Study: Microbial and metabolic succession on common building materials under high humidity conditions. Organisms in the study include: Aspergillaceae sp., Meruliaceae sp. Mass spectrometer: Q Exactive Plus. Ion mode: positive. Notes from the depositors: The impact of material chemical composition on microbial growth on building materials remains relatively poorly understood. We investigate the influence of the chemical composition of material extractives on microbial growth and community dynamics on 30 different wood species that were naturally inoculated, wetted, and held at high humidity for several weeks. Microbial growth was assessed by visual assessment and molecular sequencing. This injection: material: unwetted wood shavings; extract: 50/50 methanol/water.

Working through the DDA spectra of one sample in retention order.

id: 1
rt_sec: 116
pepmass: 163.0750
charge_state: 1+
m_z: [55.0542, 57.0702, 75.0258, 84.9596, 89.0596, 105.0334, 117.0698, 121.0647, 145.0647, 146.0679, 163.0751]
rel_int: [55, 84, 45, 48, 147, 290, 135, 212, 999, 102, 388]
label: ["C4H7+", null, null, null, null, "C7H5O+", "C9H9+", "C8H9O+", "C10H9O+", null, "precursor"]
Annotation: Composition C10H11O2+; not identified further. Possibly formed in the source. Confidence 1.00.

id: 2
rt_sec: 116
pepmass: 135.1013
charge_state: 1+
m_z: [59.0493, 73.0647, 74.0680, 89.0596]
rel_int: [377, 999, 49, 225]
label: ["C3H7O+", "C4H9O+", null, "C4H9O2+"]
Annotation: Composition C6H15O3+; not identified further. Class: Organooxygen compounds. Confidence 1.00.

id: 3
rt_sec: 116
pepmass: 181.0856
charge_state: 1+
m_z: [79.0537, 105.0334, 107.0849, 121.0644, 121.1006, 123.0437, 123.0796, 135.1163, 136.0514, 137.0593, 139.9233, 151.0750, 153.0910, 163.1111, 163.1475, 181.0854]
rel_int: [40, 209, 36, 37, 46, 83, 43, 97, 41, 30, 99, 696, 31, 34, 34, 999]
label: ["C6H7+", "C7H5O+", "C8H11+", "C8H9O+", null, "C7H7O2+", "C8H11O+", null, null, "C8H9O2+", null, "C9H11O2+", "C9H13O2+", null, null, "precursor"]
Annotation: Ion C10H13O3+, likely [M+H]+ of C10H12O3; structure open. Confidence 0.82.
